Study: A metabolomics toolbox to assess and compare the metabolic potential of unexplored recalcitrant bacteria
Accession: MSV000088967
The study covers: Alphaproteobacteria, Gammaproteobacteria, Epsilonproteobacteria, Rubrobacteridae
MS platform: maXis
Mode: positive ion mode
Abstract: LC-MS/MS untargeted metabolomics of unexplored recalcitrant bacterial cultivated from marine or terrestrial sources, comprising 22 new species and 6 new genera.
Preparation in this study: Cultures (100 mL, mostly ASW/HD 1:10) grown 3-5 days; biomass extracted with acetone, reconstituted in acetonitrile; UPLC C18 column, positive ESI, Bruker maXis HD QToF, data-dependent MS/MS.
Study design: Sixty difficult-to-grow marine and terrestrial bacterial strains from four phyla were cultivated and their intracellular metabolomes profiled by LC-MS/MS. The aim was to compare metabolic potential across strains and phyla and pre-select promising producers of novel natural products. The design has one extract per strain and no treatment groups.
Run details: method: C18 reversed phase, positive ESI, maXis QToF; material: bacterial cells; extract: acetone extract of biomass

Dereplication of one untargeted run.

spec = Spectrum(spectrum=1, selected_ion_mz=582.5245, rt_sec=1097, z="1+", peak_list={67.054: (22, "C5H7+"), 81.070: (39, "C6H9+"), 93.070: (21, "C7H9+"), 95.086: (40, "C7H11+"), 105.070: (10, "C8H9+"), 107.086: (14, "C8H11+"), 109.102: (13, "C8H13+"), 121.101: (13, "C9H13+"), 156.139: (12, "C9H18NO+"), 224.202: (10, "C14H26NO+"), 564.513: (100, "C39H66NO+"), 565.517: 39, 566.522: 10, 582.525: (37, "precursor")})
Best ion formula, uncertain: C39H68NO2+. Confidence 0.53.

spec = Spectrum(spectrum=2, selected_ion_mz=413.3781, rt_sec=1116, z="1+", peak_list={81.070: (64, "C6H9+"), 95.086: (40, "C7H11+"), 105.070: (41, "C8H9+"), 107.085: (36, "C8H11+"), 117.071: (23, "C9H9+"), 133.101: (32, "C10H13+"), 145.101: (25, "C11H13+"), 159.118: (42, "C12H15+"), 173.132: 22, 201.165: (31, "C15H21+"), 213.165: (36, "C16H21+"), 395.368: (100, "C29H47+"), 396.371: 35, 413.379: (84, "precursor")})
Ion formula C29H49O+; adduct and structure open. Likely class: Steroids and steroid derivatives. Confidence 1.00.

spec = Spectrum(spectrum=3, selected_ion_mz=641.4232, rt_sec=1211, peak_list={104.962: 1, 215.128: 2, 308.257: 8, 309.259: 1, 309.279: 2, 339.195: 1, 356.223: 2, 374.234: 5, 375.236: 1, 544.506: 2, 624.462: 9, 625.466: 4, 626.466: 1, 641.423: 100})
Unassigned.

spec = Spectrum(spectrum=4, selected_ion_mz=675.6752, rt_sec=1299, z="1+", peak_list={69.070: (10, "C5H9+"), 71.085: 3, 81.070: (5, "C6H9+"), 83.086: (10, "C6H11+"), 93.070: 3, 95.086: 4, 97.065: 3, 97.101: (6, "C7H13+"), 109.101: 3, 303.305: (12, "C22H39+"), 321.316: (26, "C22H41O+"), 322.319: 6, 338.342: (100, "C22H44NO+"), 339.345: 24})
Ion formula C44H87N2O2+; adduct and structure open. Likely class: Fatty Acyls. Confidence 0.99.

spec = Spectrum(spectrum=5, selected_ion_mz=338.3425, rt_sec=1300, z="1+", peak_list={69.070: (66, "C5H9+"), 81.070: (47, "C6H9+"), 83.086: (85, "C6H11+"), 95.086: (56, "C7H11+"), 97.102: (88, "C7H13+"), 109.102: (40, "C8H13+"), 111.117: (57, "C8H15+"), 114.092: (41, "C6H12NO+"), 121.102: (37, "C9H13+"), 135.117: (50, "C10H15+"), 149.133: (42, "C11H17+"), 303.306: (57, "C22H39+"), 321.316: (53, "C22H41O+"), 338.343: (100, "precursor")})
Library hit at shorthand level: FA 22:1 amide | C22H43NO | [M+H]+. (fatty acid amide)

spec = Spectrum(spectrum=6, selected_ion_mz=675.6768, rt_sec=1300, z="1+", peak_list={69.070: (8, "C5H9+"), 81.070: (4, "C6H9+"), 83.086: (7, "C6H11+"), 93.070: 3, 95.086: (5, "C7H11+"), 97.101: (6, "C7H13+"), 303.305: (10, "C22H39+"), 321.316: (22, "C22H41O+"), 322.320: 5, 338.343: (100, "C22H44NO+"), 339.346: 24})
Ion formula C44H87N2O2+; adduct and structure open. Likely class: Fatty Acyls. Confidence 0.99.

spec = Spectrum(spectrum=7, selected_ion_mz=338.3419, rt_sec=1301, z="1+", peak_list={69.070: (72, "C5H9+"), 81.070: (48, "C6H9+"), 83.085: (83, "C6H11+"), 95.086: (56, "C7H11+"), 97.101: (90, "C7H13+"), 109.101: (44, "C8H13+"), 111.117: (58, "C8H15+"), 114.092: (46, "C6H12NO+"), 121.101: (38, "C9H13+"), 135.117: (51, "C10H15+"), 149.133: (39, "C11H17+"), 303.306: (60, "C22H39+"), 321.316: (55, "C22H41O+"), 338.342: (100, "precursor")})
C22H43NO, seen as [M+H]+: FA 22:1 amide. Double-bond position and branching are not determined. (fatty acid amide)

spec = Spectrum(spectrum=8, selected_ion_mz=338.3429, rt_sec=1303, z="1+", peak_list={69.070: (71, "C5H9+"), 81.070: (46, "C6H9+"), 83.085: (81, "C6H11+"), 95.086: (59, "C7H11+"), 97.101: (82, "C7H13+"), 109.101: (39, "C8H13+"), 111.117: (56, "C8H15+"), 114.091: (37, "C6H12NO+"), 121.101: (36, "C9H13+"), 135.117: (47, "C10H15+"), 149.133: (41, "C11H17+"), 303.305: (54, "C22H39+"), 321.316: (53, "C22H41O+"), 338.342: (100, "precursor")})
Ion formula C22H44NO+; adduct and structure open. Likely class: Fatty Acyls. Confidence 1.00.

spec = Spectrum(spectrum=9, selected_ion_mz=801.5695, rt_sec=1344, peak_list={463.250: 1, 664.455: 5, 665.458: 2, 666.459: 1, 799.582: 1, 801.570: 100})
No confident match or formula.

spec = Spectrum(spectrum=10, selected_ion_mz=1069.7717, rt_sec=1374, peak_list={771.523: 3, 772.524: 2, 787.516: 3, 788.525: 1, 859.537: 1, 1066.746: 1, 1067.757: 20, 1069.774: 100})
Unknown.

spec = Spectrum(spectrum=11, selected_ion_mz=655.5253, rt_sec=1414, z="1+", peak_list={69.070: (10, "C5H9+"), 97.101: (11, "C7H13+"), 106.050: (43, "C3H8NO3+"), 116.034: (15, "C4H6NO3+"), 145.061: (22, "C5H9N2O3+"), 233.227: (11, "C17H29+"), 251.237: (23, "C17H31O+"), 280.264: (33, "C18H34NO+"), 308.258: (100, "C19H34NO2+"), 309.262: 20, 326.269: (29, "C19H36NO3+"), 330.264: (10, "C18H36NO4+"), 395.290: (29, "C22H39N2O4+"), 413.301: (29, "C22H41N2O5+")})
Likely formula C37H70N2O7 ([M+H]+, ion C37H71N2O7+). Likely class: Carboxylic acids and derivatives. Confidence 0.98.
Structure candidates for C37H70N2O7 [M+H]+, most likely first: 0.49 CC(C)CCCCCCCCCCCC(=O)OC(CCCCCCCCCCCC(C)C)CC(=O)NCC(=O)NC(CO)C(=O)O; 0.05 NAGlySer 15:0/17:0, CCCCCCCCCCCCCCC(=O)OC(CCCCCCCC)CCCCCCCC(=O)NCC(=O)NC(CO)C(=O)O; 0.46 other

spec = Spectrum(spectrum=12, selected_ion_mz=655.5271, rt_sec=1416, z="1+", peak_list={95.086: (10, "C7H11+"), 106.050: (49, "C3H8NO3+"), 116.034: (11, "C4H6NO3+"), 145.061: (26, "C5H9N2O3+"), 233.227: (10, "C17H29+"), 251.237: (20, "C17H31O+"), 280.264: (28, "C18H34NO+"), 281.266: 9, 308.259: (100, "C19H34NO2+"), 309.262: 25, 326.270: (29, "C19H36NO3+"), 330.265: (13, "C18H36NO4+"), 395.291: (32, "C22H39N2O4+"), 413.302: (29, "C22H41N2O5+")})
Likely formula C37H70N2O7 ([M+H]+, ion C37H71N2O7+). Likely class: Carboxylic acids and derivatives. Confidence 0.98.
Structure candidates for C37H70N2O7 [M+H]+, most likely first: 0.45 CC(C)CCCCCCCCCCCC(=O)OC(CCCCCCCCCCCC(C)C)CC(=O)NCC(=O)NC(CO)C(=O)O; 0.07 NAGlySer 15:0/17:0, CCCCCCCCCCCCCCC(=O)OC(CCCCCCCC)CCCCCCCC(=O)NCC(=O)NC(CO)C(=O)O; 0.48 other
